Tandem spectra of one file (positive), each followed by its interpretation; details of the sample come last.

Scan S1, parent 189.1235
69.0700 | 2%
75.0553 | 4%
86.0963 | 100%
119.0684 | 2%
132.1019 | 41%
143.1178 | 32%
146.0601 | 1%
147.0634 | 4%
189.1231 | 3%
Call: Ion C8H17N2O3+, likely [M+H]+ of C8H16N2O3; structure open. Class: Carboxylic acids and derivatives. tR 2.7 min.
Assigned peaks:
86.0963: C5H12N+
132.1019: C6H14NO2+ (C2H3NO lost)
143.1178: C7H15N2O+ (CH2O2 lost)
189.1231: precursor
Chance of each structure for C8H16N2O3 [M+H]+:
Gly-Ile, CCC(C)C(NC(=O)CN)C(=O)O: 0.16
Gly-Leu, CC(C)CC(NC(=O)CN)C(=O)O: 0.12
something else: 0.72

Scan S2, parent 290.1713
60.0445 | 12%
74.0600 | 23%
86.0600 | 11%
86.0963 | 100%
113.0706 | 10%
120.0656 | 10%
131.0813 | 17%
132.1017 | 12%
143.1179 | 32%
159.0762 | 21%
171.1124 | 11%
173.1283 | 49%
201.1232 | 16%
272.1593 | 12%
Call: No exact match. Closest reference: Ser-Ile, CCC(C)C(NC(=O)C(N)CO)C(=O)O ([M+H]+ 219.1339), shifted by +71.0371 (+C3H5NO). 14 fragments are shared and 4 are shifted. That gives C12H23N3O5 ([M+H]+). The link is tentative. tR 2.7 min.
Assigned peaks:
60.0445: C2H6NO+
74.0600: C3H8NO+
86.0963: C5H12N+
120.0656: C4H10NO3+
131.0813: C5H11N2O2+
132.1017: C6H14NO2+
143.1179: C7H15N2O+
159.0762: C6H11N2O3+
171.1124: C8H15N2O2+
173.1283: C8H17N2O2+
201.1232: C9H17N2O3+ (C3H7NO2 lost)
272.1593: C12H22N3O4+ (H2O lost)

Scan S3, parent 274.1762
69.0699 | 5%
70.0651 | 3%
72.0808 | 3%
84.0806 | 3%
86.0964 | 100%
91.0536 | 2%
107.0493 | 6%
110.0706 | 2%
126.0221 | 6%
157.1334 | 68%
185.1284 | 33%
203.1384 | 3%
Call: Ion C12H24N3O4+, likely [M+H]+ of C12H23N3O4; structure open. Class: Polypeptides. tR 2.6 min.
Assigned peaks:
69.0699: C5H9+
86.0964: C5H12N+
107.0493: C7H7O+
157.1334: C8H17N2O+
185.1284: C9H17N2O2+ (C3H7NO2 lost)
Chance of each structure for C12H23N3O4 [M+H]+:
Ile-Ala-Ala, CCC(C)C(N)C(=O)NC(C)C(=O)NC(C)C(=O)O: 0.15
Leu-Ala-Ala, CC(C)CC(N)C(=O)NC(C)C(=O)NC(C)C(=O)O: 0.11
something else: 0.74

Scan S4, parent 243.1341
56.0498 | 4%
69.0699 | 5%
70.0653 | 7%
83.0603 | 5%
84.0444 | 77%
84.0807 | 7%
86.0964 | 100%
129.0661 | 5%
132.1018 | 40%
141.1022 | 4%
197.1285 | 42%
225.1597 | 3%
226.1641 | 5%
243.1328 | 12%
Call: Composition C11H19N2O4+; not identified further. tR 2.5 min.
Assigned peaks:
69.0699: C5H9+
70.0653: C4H8N+
83.0603: C4H7N2+
84.0444: C4H6NO+
84.0807: C5H10N+
86.0964: C5H12N+
129.0661: C5H9N2O2+
132.1018: C6H14NO2+
197.1285: C10H17N2O2+ (CH2O2 lost)
243.1328: precursor

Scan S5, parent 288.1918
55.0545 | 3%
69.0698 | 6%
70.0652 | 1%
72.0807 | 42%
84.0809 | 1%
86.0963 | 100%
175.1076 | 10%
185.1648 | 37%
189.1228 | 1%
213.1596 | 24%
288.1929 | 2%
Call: Ion C13H26N3O4+, likely [M+H]+ of C13H25N3O4; structure open. tR 2.6 min.
Assigned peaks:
69.0698: C5H9+
72.0807: C4H10N+
86.0963: C5H12N+
175.1076: C7H15N2O3+
185.1648: C10H21N2O+
213.1596: C11H21N2O2+ (C2H5NO2 lost)
288.1929: precursor
Chance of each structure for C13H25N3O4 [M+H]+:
Ile-Val-Gly, CCC(C)C(N)C(=O)NC(C(=O)NCC(=O)O)C(C)C: 0.43
Val-Ile-Gly, CCC(C)C(NC(=O)C(N)C(C)C)C(=O)NCC(=O)O: 0.04
something else: 0.53

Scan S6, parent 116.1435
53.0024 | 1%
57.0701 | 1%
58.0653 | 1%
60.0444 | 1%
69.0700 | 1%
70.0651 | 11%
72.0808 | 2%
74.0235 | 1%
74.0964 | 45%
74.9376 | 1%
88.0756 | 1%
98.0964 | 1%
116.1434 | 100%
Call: Ion C7H18N+, likely [M+H]+ of C7H17N; structure open. Class: Organonitrogen compounds. tR 2.7 min.
Assigned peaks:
72.0808: C4H10N+ (C3H8 lost)
74.0964: C4H12N+ (C3H6 lost)
116.1434: precursor
Chance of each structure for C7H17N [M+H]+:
N,N-diethylpropan-2-amine, CCN(CC)C(C)C: 0.10
CCCN(CC)CC: 0.06
something else: 0.84

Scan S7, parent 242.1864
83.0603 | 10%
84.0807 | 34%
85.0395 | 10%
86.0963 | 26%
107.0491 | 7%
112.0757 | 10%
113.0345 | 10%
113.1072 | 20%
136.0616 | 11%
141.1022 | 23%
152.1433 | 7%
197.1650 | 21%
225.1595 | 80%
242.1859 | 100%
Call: Ion C12H24N3O2+, likely [M+H]+ of C12H23N3O2; structure open. tR 2.7 min.
Assigned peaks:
83.0603: C4H7N2+
84.0807: C5H10N+
85.0395: C3H5N2O+
86.0963: C5H12N+
107.0491: C7H7O+
112.0757: C6H10NO+
113.0345: C4H5N2O2+
113.1072: C6H13N2+
141.1022: C7H13N2O+
152.1433: C10H18N+ (C2H6N2O2 lost)
197.1650: C11H21N2O+ (CH3NO lost)
225.1595: C12H21N2O2+ (NH3 lost)
242.1859: precursor
Chance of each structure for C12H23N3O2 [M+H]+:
3-(4-aminobutyl)-6-(2-methylpropyl)piperazine-2,5-dione, CC(C)CC1NC(=O)C(CCCCN)NC1=O: 0.40
3-(4-aminobutyl)-6-[(2S)-butan-2-yl]piperazine-2,5-dione, CCC(C)C1NC(=O)C(CCCCN)NC1=O (in silico): 0.10
something else: 0.50

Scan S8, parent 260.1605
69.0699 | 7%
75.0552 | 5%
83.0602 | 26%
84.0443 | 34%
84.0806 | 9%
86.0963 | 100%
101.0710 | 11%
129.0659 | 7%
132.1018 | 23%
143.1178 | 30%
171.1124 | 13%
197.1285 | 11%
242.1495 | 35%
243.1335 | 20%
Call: Ion C11H22N3O4+, likely [M+H]+ of C11H21N3O4; structure open. Class: Carboxylic acids and derivatives. tR 2.7 min.
Assigned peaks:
69.0699: C5H9+
75.0552: C2H7N2O+
83.0602: C4H7N2+
84.0443: C4H6NO+
84.0806: C5H10N+
86.0963: C5H12N+
101.0710: C4H9N2O+
129.0659: C5H9N2O2+
132.1018: C6H14NO2+
143.1178: C7H15N2O+
171.1124: C8H15N2O2+ (C3H7NO2 lost)
197.1285: C10H17N2O2+ (CH5NO2 lost)
242.1495: C11H20N3O3+ (H2O lost)
243.1335: C11H19N2O4+ (NH3 lost)
Chance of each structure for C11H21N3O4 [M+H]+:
Gln-Ile, CCC(C)C(NC(=O)C(N)CCC(N)=O)C(=O)O: 0.13
Gln-Leu, CC(C)CC(NC(=O)C(N)CCC(N)=O)C(=O)O: 0.04
something else: 0.83

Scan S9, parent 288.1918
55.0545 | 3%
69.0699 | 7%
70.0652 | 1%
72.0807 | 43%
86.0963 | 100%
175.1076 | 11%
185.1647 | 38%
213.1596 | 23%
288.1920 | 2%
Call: Ion C13H26N3O4+, likely [M+H]+ of C13H25N3O4; structure open. tR 2.6 min.
Assigned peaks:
69.0699: C5H9+
72.0807: C4H10N+
86.0963: C5H12N+
175.1076: C7H15N2O3+
185.1647: C10H21N2O+
213.1596: C11H21N2O2+ (C2H5NO2 lost)
288.1920: precursor
Chance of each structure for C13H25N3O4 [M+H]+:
Ile-Val-Gly, CCC(C)C(N)C(=O)NC(C(=O)NCC(=O)O)C(C)C: 0.43
Val-Ile-Gly, CCC(C)C(NC(=O)C(N)C(C)C)C(=O)NCC(=O)O: 0.04
something else: 0.53

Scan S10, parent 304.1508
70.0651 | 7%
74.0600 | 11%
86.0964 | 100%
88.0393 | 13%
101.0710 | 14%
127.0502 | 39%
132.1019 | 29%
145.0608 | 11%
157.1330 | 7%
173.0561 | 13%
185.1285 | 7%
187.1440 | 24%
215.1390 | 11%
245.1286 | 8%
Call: Ion C12H22N3O6+, likely [M+H]+ of C12H21N3O6; structure open. tR 2.6 min.
Assigned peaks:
70.0651: C4H8N+
74.0600: C3H8NO+
86.0964: C5H12N+
88.0393: C3H6NO2+
101.0710: C4H9N2O+
127.0502: C5H7N2O2+
132.1019: C6H14NO2+
145.0608: C5H9N2O3+
157.1330: C8H17N2O+
173.0561: C6H9N2O4+
185.1285: C9H17N2O2+
187.1440: C9H19N2O2+
215.1390: C10H19N2O3+ (C2H3NO3 lost)
Chance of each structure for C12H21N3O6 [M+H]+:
Gly-Asp-Leu, CC(C)CC(NC(=O)C(CC(=O)O)NC(=O)CN)C(=O)O: 0.11
Gly-Asp-Ile, CCC(C)C(NC(=O)C(CC(=O)O)NC(=O)CN)C(=O)O: 0.11
something else: 0.78

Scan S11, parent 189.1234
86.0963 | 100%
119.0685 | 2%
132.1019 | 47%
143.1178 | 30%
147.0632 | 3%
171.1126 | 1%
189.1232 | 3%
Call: Ion C8H17N2O3+, likely [M+H]+ of C8H16N2O3; structure open. Class: Carboxylic acids and derivatives. tR 2.7 min.
Assigned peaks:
86.0963: C5H12N+
132.1019: C6H14NO2+ (C2H3NO lost)
143.1178: C7H15N2O+ (CH2O2 lost)
189.1232: precursor
Chance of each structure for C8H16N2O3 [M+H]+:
Gly-Ile, CCC(C)C(NC(=O)CN)C(=O)O: 0.16
Gly-Leu, CC(C)CC(NC(=O)CN)C(=O)O: 0.12
something else: 0.72

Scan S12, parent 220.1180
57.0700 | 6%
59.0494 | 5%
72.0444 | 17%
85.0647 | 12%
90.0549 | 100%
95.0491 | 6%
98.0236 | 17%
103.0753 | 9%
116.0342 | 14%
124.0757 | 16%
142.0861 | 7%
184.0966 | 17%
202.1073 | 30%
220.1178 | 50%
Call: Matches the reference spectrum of pantothenic acid. Formula C9H17NO5, ion [M+H]+, structure CC(C)(CO)C(O)C(=O)NCCC(=O)O. tR 2.6 min.
Assigned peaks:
57.0700: C4H9+
59.0494: C3H7O+
72.0444: C3H6NO+
85.0647: C5H9O+
90.0549: C3H8NO2+
95.0491: C6H7O+
98.0236: C4H4NO2+
103.0753: C5H11O2+ from *C(O)C(C)(C)CO
116.0342: C4H6NO3+ from *C(=O)NCCC(=O)O
124.0757: C7H10NO+ (C2H8O4 lost)
142.0861: C7H12NO2+ (C2H6O3 lost)
184.0966: C9H14NO3+ (2 H2O lost)
202.1073: C9H16NO4+ (H2O lost)
220.1178: precursor

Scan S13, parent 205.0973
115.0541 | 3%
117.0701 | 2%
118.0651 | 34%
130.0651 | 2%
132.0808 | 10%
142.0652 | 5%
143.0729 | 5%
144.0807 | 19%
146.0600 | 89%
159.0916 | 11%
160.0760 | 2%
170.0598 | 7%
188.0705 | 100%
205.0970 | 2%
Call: Putatively Tryptophan (C11H12N2O2, [M+H]+): c12ccccc1[nH]cc2CC(N)C(=O)O Regioisomers cannot be ruled out by MS2. Class: Organoheterocyclic compounds > Indoles and derivatives. tR 2.6 min.
Assigned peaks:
115.0541: C9H7+ (C2H6N2O2 lost)
117.0701: C9H9+ (C2H4N2O2 lost)
118.0651: C8H8N+ from *c1c[nH]c2ccccc12
130.0651: C9H8N+ indolylmethyl (quinolinium)
132.0808: C9H10N+ from *Cc1c[nH]c2ccccc12
142.0652: C10H8N+ (CH5NO2 lost)
144.0807: C10H10N+ (CH3NO2 lost)
146.0600: C9H8NO+ (C2H5NO lost)
159.0916: C10H11N2+ tryptophan immonium
160.0760: C10H10NO+ (CH3NO lost)
170.0598: C11H8NO+ (H2O + NH3 lost)
188.0705: C11H10NO2+ (NH3 lost)
205.0970: precursor

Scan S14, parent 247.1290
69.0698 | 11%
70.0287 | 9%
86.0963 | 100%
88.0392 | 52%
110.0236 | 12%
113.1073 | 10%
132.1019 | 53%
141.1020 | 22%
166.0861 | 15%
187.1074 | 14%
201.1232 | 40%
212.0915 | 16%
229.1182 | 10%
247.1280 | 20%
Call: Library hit: aspartylleucine; C10H18N2O5; [M+H]+; CC(C)CC(NC(=O)C(N)CC(=O)O)C(=O)O. Regioisomers cannot be ruled out by MS2. Belongs to Organic acids and derivatives > Carboxylic acids and derivatives. tR 2.5 min.
Assigned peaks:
69.0698: C5H9+
70.0287: C3H4NO+
86.0963: C5H12N+
88.0392: C3H6NO2+
110.0236: C5H4NO2+
113.1073: C6H13N2+
132.1019: C6H14NO2+
141.1020: C7H13N2O+
166.0861: C9H12NO2+ (CH7NO3 lost)
187.1074: C8H15N2O3+ (C2H4O2 lost)
201.1232: C9H17N2O3+ (CH2O2 lost)
212.0915: C10H14NO4+ (H2O + NH3 lost)
229.1182: C10H17N2O4+ (H2O lost)
247.1280: precursor

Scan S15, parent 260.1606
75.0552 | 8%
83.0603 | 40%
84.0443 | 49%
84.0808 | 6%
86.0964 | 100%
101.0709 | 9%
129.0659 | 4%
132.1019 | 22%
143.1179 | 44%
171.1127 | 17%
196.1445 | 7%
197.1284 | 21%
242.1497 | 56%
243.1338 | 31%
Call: Ion C11H22N3O4+, likely [M+H]+ of C11H21N3O4; structure open. tR 2.6 min.
Assigned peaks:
75.0552: C2H7N2O+
83.0603: C4H7N2+
84.0443: C4H6NO+
84.0808: C5H10N+
86.0964: C5H12N+
101.0709: C4H9N2O+
129.0659: C5H9N2O2+
132.1019: C6H14NO2+
143.1179: C7H15N2O+
171.1127: C8H15N2O2+ (C3H7NO2 lost)
196.1445: C10H18N3O+ (CH2O2 + H2O lost)
197.1284: C10H17N2O2+ (CH5NO2 lost)
242.1497: C11H20N3O3+ (H2O lost)
243.1338: C11H19N2O4+ (NH3 lost)
Chance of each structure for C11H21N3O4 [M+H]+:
Gln-Ile, CCC(C)C(NC(=O)C(N)CCC(N)=O)C(=O)O: 0.13
Gln-Leu, CC(C)CC(NC(=O)C(N)CCC(N)=O)C(=O)O: 0.04
something else: 0.83

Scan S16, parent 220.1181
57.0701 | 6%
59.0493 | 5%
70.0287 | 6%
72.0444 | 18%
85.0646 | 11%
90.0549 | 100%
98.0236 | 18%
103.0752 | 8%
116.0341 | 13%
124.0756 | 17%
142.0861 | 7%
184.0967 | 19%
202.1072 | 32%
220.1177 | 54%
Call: C9H17NO5, seen as [M+H]+. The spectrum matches pantothenic acid, CC(C)(CO)C(O)C(=O)NCCC(=O)O (MSI level 2). Compound class: Organooxygen compounds. tR 2.6 min.
Assigned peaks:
57.0701: C4H9+
59.0493: C3H7O+
70.0287: C3H4NO+
72.0444: C3H6NO+
85.0646: C5H9O+
90.0549: C3H8NO2+
98.0236: C4H4NO2+
103.0752: C5H11O2+ from *C(O)C(C)(C)CO
116.0341: C4H6NO3+ from *C(=O)NCCC(=O)O
124.0756: C7H10NO+ (C2H8O4 lost)
142.0861: C7H12NO2+ (C2H6O3 lost)
184.0967: C9H14NO3+ (2 H2O lost)
202.1072: C9H16NO4+ (H2O lost)
220.1177: precursor

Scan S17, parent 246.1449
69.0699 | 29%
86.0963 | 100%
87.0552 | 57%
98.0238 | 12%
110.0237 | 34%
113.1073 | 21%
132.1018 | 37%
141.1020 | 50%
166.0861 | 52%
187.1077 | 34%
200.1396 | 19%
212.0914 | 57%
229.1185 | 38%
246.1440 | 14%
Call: Ion C10H20N3O4+, likely [M+H]+ of C10H19N3O4; structure open. Class: Carboxylic acids and derivatives. tR 2.6 min.
Assigned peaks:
69.0699: C5H9+
86.0963: C5H12N+
87.0552: C3H7N2O+
98.0238: C4H4NO2+
110.0237: C5H4NO2+
113.1073: C6H13N2+
132.1018: C6H14NO2+
141.1020: C7H13N2O+
166.0861: C9H12NO2+ (CH8N2O2 lost)
187.1077: C8H15N2O3+ (C2H5NO lost)
200.1396: C9H18N3O2+ (CH2O2 lost)
229.1185: C10H17N2O4+ (NH3 lost)
246.1440: precursor
Chance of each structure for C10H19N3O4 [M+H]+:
Asparaginyl-Isoleucine, CCC(C)C(NC(=O)C(N)CC(N)=O)C(=O)O: 0.18
Asn-Leu, CC(C)CC(NC(=O)C(N)CC(N)=O)C(=O)O: 0.04
something else: 0.78

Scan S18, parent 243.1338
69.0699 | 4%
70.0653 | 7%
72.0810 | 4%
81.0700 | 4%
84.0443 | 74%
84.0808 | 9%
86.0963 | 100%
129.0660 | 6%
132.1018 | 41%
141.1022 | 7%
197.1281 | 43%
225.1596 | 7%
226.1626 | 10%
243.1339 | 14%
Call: Level 3: related to the [M+H]+ ion of Pyroglutamylvaline, CC(C)C(NC(=O)C1CCC(=O)N1)C(=O)O, with +CH2 (+14.0157 Da). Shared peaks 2, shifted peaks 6. Formula C11H18N2O4, [M+H]+. Probably one more CH2 (methylated form or homolog); the site is not known. The scaffold is a hypothesis. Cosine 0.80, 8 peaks. tR 2.7 min.
Assigned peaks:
69.0699: C5H9+
70.0653: C4H8N+
72.0810: C4H10N+
84.0443: C4H6NO+
84.0808: C5H10N+
86.0963: C5H12N+
129.0660: C5H9N2O2+
132.1018: C6H14NO2+
197.1281: C10H17N2O2+ (CH2O2 lost)
243.1339: precursor

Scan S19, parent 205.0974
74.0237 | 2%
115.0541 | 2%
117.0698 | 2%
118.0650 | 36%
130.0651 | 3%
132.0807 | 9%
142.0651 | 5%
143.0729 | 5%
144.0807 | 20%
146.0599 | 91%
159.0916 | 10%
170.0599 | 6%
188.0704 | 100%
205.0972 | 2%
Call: Putatively Tryptophan (C11H12N2O2, [M+H]+): NC(Cc1c[nH]c2ccccc12)C(=O)O. tR 2.7 min.
Assigned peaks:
74.0237: C2H4NO2+
115.0541: C9H7+ (C2H6N2O2 lost)
117.0698: C9H9+ (C2H4N2O2 lost)
118.0650: C8H8N+ from *c1c[nH]c2ccccc12
130.0651: C9H8N+ indolylmethyl (quinolinium)
132.0807: C9H10N+ from *Cc1c[nH]c2ccccc12
142.0651: C10H8N+ (CH5NO2 lost)
144.0807: C10H10N+ (CH3NO2 lost)
146.0599: C9H8NO+ (C2H5NO lost)
159.0916: C10H11N2+ tryptophan immonium
170.0599: C11H8NO+ (H2O + NH3 lost)
188.0704: C11H10NO2+ (NH3 lost)
205.0972: precursor

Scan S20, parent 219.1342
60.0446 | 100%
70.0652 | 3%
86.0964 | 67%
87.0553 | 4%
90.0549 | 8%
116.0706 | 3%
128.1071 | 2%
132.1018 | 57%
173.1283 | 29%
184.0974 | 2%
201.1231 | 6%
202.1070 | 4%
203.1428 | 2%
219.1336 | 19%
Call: C9H18N2O4, seen as [M+H]+. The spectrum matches Serylleucine, O=C(O)C(CC(C)C)NC(=O)C(N)CO (MSI level 2). Stereochemistry is not determined. Belongs to Carboxylic acids and derivatives. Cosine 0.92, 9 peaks. tR 2.6 min.
Assigned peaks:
60.0446: C2H6NO+
70.0652: C4H8N+
86.0964: C5H12N+
87.0553: C3H7N2O+
90.0549: C3H8NO2+
128.1071: C7H14NO+ (C2H5NO3 lost)
132.1018: C6H14NO2+ (C3H5NO2 lost)
173.1283: C8H17N2O2+ (CH2O2 lost)
184.0974: C9H14NO3+ (H2O + NH3 lost)
201.1231: C9H17N2O3+ (H2O lost)
202.1070: C9H16NO4+ (NH3 lost)
219.1336: precursor

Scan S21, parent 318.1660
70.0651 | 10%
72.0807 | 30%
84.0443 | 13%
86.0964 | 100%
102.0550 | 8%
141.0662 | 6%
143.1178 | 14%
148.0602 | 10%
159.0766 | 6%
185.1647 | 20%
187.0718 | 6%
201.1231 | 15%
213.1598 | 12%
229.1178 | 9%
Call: Ion C13H24N3O6+, likely [M+H]+ of C13H23N3O6; structure open. tR 2.7 min.
Assigned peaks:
70.0651: C4H8N+
72.0807: C4H10N+
84.0443: C4H6NO+
86.0964: C5H12N+
102.0550: C4H8NO2+
141.0662: C6H9N2O2+
143.1178: C7H15N2O+
148.0602: C5H10NO4+
159.0766: C6H11N2O3+
185.1647: C10H21N2O+
187.0718: C7H11N2O4+
201.1231: C9H17N2O3+
213.1598: C11H21N2O2+
229.1178: C10H17N2O4+ (C3H7NO2 lost)

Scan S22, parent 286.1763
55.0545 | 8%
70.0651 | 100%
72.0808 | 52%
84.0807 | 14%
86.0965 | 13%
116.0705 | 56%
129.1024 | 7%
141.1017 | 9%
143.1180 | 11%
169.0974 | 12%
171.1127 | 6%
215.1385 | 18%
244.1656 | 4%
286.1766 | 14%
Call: Ion C13H24N3O4+, likely [M+H]+ of C13H23N3O4; structure open. Class: Carboxylic acids and derivatives. tR 2.7 min.
Assigned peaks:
55.0545: C4H7+
70.0651: C4H8N+
72.0808: C4H10N+
84.0807: C5H10N+
86.0965: C5H12N+
116.0705: C5H10NO2+
129.1024: C6H13N2O+
141.1017: C7H13N2O+
143.1180: C7H15N2O+
169.0974: C8H13N2O2+
171.1127: C8H15N2O2+
215.1385: C10H19N2O3+ (C3H5NO lost)
286.1766: precursor
Chance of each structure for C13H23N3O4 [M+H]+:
Ala-Val-Pro, CC(N)C(=O)NC(C(=O)N1CCCC1C(=O)O)C(C)C: 0.30
something else: 0.70

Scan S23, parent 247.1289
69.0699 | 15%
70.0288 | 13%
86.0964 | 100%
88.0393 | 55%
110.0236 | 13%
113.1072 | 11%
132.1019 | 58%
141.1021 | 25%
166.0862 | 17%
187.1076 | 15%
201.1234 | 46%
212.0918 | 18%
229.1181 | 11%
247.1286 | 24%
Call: aspartylleucine, C10H18N2O5, [M+H]+, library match (level 2). SMILES CC(C)CC(NC(=O)C(N)CC(=O)O)C(=O)O Regioisomers cannot be ruled out by MS2. Class: Organic acids and derivatives > Carboxylic acids and derivatives. tR 2.7 min.
Assigned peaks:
69.0699: C5H9+
70.0288: C3H4NO+
86.0964: C5H12N+
88.0393: C3H6NO2+
110.0236: C5H4NO2+
113.1072: C6H13N2+
132.1019: C6H14NO2+
141.1021: C7H13N2O+
166.0862: C9H12NO2+ (CH7NO3 lost)
187.1076: C8H15N2O3+ (C2H4O2 lost)
201.1234: C9H17N2O3+ (CH2O2 lost)
212.0918: C10H14NO4+ (H2O + NH3 lost)
229.1181: C10H17N2O4+ (H2O lost)
247.1286: precursor

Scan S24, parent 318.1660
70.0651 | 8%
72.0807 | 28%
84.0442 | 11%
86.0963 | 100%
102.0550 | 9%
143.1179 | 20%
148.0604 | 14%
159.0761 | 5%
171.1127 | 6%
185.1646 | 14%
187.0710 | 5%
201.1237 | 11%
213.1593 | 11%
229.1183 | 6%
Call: Ion C13H24N3O6+, likely [M+H]+ of C13H23N3O6; structure open. tR 2.6 min.
Assigned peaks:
70.0651: C4H8N+
72.0807: C4H10N+
84.0442: C4H6NO+
86.0963: C5H12N+
102.0550: C4H8NO2+
143.1179: C7H15N2O+
148.0604: C5H10NO4+
159.0761: C6H11N2O3+
171.1127: C8H15N2O2+
185.1646: C10H21N2O+
187.0710: C7H11N2O4+
201.1237: C9H17N2O3+
213.1593: C11H21N2O2+
229.1183: C10H17N2O4+ (C3H7NO2 lost)

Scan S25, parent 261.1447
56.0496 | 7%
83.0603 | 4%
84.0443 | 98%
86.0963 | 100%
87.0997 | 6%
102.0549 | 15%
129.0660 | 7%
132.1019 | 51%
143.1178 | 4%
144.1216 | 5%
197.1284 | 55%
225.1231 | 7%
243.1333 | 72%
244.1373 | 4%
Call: Ion C11H21N2O5+, likely [M+H]+ of C11H20N2O5; structure open. Class: Carboxylic acids and derivatives. tR 2.6 min.
Assigned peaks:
56.0496: C3H6N+
84.0443: C4H6NO+
86.0963: C5H12N+
102.0549: C4H8NO2+
129.0660: C5H9N2O2+
132.1019: C6H14NO2+
197.1284: C10H17N2O2+ (CH2O2 + H2O lost)
225.1231: C11H17N2O3+ (2 H2O lost)
243.1333: C11H19N2O4+ (H2O lost)
Chance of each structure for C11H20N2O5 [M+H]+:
glutamylisoleucine, CCC(C)C(NC(=O)C(N)CCC(=O)O)C(=O)O: 0.43
Glu-Leu, CC(C)CC(NC(=O)C(N)CCC(=O)O)C(=O)O: 0.03
gamma-Glu-Ile, CCC(C)C(NC(=O)CCC(N)C(=O)O)C(=O)O: 0.03
something else: 0.51

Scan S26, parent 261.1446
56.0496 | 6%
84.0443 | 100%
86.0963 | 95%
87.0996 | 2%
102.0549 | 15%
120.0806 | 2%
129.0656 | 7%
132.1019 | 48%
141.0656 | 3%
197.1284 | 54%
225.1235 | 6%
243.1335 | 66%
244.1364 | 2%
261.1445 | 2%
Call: Ion C11H21N2O5+, likely [M+H]+ of C11H20N2O5; structure open. Class: Carboxylic acids and derivatives. tR 2.7 min.
Assigned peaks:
56.0496: C3H6N+
84.0443: C4H6NO+
86.0963: C5H12N+
102.0549: C4H8NO2+
129.0656: C5H9N2O2+
132.1019: C6H14NO2+
197.1284: C10H17N2O2+ (CH2O2 + H2O lost)
225.1235: C11H17N2O3+ (2 H2O lost)
243.1335: C11H19N2O4+ (H2O lost)
261.1445: precursor
Chance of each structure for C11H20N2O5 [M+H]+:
glutamylisoleucine, CCC(C)C(NC(=O)C(N)CCC(=O)O)C(=O)O: 0.43
Glu-Leu, CC(C)CC(NC(=O)C(N)CCC(=O)O)C(=O)O: 0.03
gamma-Glu-Ile, CCC(C)C(NC(=O)CCC(N)C(=O)O)C(=O)O: 0.03
something else: 0.51

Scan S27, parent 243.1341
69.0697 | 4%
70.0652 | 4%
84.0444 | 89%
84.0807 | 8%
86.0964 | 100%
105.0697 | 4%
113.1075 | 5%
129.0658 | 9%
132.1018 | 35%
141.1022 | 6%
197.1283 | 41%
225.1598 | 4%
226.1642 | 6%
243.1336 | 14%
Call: Composition C11H19N2O4+; not identified further. tR 2.6 min.
Assigned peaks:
84.0444: C4H6NO+
84.0807: C5H10N+
86.0964: C5H12N+
105.0697: C8H9+
113.1075: C6H13N2+
129.0658: C5H9N2O2+
132.1018: C6H14NO2+
141.1022: C7H13N2O+
197.1283: C10H17N2O2+ (CH2O2 lost)
243.1336: precursor

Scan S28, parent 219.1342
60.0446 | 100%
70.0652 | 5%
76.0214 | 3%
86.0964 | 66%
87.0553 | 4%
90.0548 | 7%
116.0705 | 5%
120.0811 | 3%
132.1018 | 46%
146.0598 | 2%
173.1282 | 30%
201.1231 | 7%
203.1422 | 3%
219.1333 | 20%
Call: Neutral formula C9H18N2O4 ([M+H]+); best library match Serylleucine, SMILES CC(C)CC(NC(=O)C(N)CO)C(=O)O. A positional isomer or stereoisomer could give the same spectrum. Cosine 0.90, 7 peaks. tR 2.6 min.
Assigned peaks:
60.0446: C2H6NO+
70.0652: C4H8N+
86.0964: C5H12N+
87.0553: C3H7N2O+
90.0548: C3H8NO2+
132.1018: C6H14NO2+ (C3H5NO2 lost)
173.1282: C8H17N2O2+ (CH2O2 lost)
201.1231: C9H17N2O3+ (H2O lost)
219.1333: precursor

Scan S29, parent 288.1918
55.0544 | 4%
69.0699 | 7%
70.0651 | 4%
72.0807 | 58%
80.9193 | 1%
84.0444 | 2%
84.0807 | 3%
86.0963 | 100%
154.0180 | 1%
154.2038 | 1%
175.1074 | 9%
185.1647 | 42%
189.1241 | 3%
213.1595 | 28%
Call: Ion C13H26N3O4+, likely [M+H]+ of C13H25N3O4; structure open. Class: Polypeptides. tR 2.7 min.
Assigned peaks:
69.0699: C5H9+
70.0651: C4H8N+
72.0807: C4H10N+
86.0963: C5H12N+
175.1074: C7H15N2O3+
185.1647: C10H21N2O+
213.1595: C11H21N2O2+ (C2H5NO2 lost)
Chance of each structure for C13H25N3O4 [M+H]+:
Ile-Val-Gly, CCC(C)C(N)C(=O)NC(C(=O)NCC(=O)O)C(C)C: 0.43
Val-Ile-Gly, CCC(C)C(NC(=O)C(N)C(C)C)C(=O)NCC(=O)O: 0.04
something else: 0.53

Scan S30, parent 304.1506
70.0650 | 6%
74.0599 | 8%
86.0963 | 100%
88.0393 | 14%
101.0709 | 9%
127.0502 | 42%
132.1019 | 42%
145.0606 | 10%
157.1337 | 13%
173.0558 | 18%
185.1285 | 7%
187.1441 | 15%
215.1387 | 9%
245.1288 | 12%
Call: Ion C12H22N3O6+, likely [M+H]+ of C12H21N3O6; structure open. tR 2.7 min.
Assigned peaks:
70.0650: C4H8N+
74.0599: C3H8NO+
86.0963: C5H12N+
88.0393: C3H6NO2+
101.0709: C4H9N2O+
127.0502: C5H7N2O2+
132.1019: C6H14NO2+
145.0606: C5H9N2O3+
157.1337: C8H17N2O+
173.0558: C6H9N2O4+
185.1285: C9H17N2O2+
187.1441: C9H19N2O2+
215.1387: C10H19N2O3+ (C2H3NO3 lost)
Chance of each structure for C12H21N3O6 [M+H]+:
Gly-Asp-Leu, CC(C)CC(NC(=O)C(CC(=O)O)NC(=O)CN)C(=O)O: 0.11
Gly-Asp-Ile, CCC(C)C(NC(=O)C(CC(=O)O)NC(=O)CN)C(=O)O: 0.11
something else: 0.78

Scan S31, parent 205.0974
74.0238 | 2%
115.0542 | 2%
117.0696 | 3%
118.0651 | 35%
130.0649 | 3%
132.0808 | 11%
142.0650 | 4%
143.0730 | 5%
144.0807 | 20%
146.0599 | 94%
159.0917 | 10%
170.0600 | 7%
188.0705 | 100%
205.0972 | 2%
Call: [M+H]+, C11H12N2O2, NC(Cc1c[nH]c2ccccc12)C(=O)O, Tryptophan [level 2] Isomers are not excluded. Belongs to Organoheterocyclic compounds > Indoles and derivatives. tR 2.6 min.
Assigned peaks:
74.0238: C2H4NO2+
115.0542: C9H7+ (C2H6N2O2 lost)
117.0696: C9H9+ (C2H4N2O2 lost)
118.0651: C8H8N+ from *c1c[nH]c2ccccc12
130.0649: C9H8N+ indolylmethyl (quinolinium)
132.0808: C9H10N+ from *Cc1c[nH]c2ccccc12
142.0650: C10H8N+ (CH5NO2 lost)
144.0807: C10H10N+ (CH3NO2 lost)
146.0599: C9H8NO+ (C2H5NO lost)
159.0917: C10H11N2+ tryptophan immonium
170.0600: C11H8NO+ (H2O + NH3 lost)
188.0705: C11H10NO2+ (NH3 lost)
205.0972: precursor

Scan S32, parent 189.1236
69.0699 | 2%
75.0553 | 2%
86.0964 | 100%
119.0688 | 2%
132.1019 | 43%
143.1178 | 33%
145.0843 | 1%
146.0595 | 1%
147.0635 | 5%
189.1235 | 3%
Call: Ion C8H17N2O3+, likely [M+H]+ of C8H16N2O3; structure open. Class: Carboxylic acids and derivatives. tR 2.6 min.
Assigned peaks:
86.0964: C5H12N+
132.1019: C6H14NO2+ (C2H3NO lost)
143.1178: C7H15N2O+ (CH2O2 lost)
189.1235: precursor
Chance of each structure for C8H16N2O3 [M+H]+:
Gly-Ile, CCC(C)C(NC(=O)CN)C(=O)O: 0.16
Gly-Leu, CC(C)CC(NC(=O)CN)C(=O)O: 0.12
something else: 0.72

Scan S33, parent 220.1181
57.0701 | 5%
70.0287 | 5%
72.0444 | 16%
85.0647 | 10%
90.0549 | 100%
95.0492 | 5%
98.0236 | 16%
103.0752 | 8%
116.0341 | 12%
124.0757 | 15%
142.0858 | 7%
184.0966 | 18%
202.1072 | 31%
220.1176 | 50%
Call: Level 2: pantothenic acid | C9H17NO5 | [M+H]+ | CC(C)(CO)C(O)C(=O)NCCC(=O)O Stereochemistry is not determined. (Organic oxygen compounds > Organooxygen compounds). tR 2.7 min.
Assigned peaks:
57.0701: C4H9+
70.0287: C3H4NO+
72.0444: C3H6NO+
85.0647: C5H9O+
90.0549: C3H8NO2+
95.0492: C6H7O+
98.0236: C4H4NO2+
103.0752: C5H11O2+ from *C(O)C(C)(C)CO
116.0341: C4H6NO3+ from *C(=O)NCCC(=O)O
124.0757: C7H10NO+ (C2H8O4 lost)
142.0858: C7H12NO2+ (C2H6O3 lost)
184.0966: C9H14NO3+ (2 H2O lost)
202.1072: C9H16NO4+ (H2O lost)
220.1176: precursor

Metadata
Organism: Mus musculus
Acquired on: Q Exactive
Project: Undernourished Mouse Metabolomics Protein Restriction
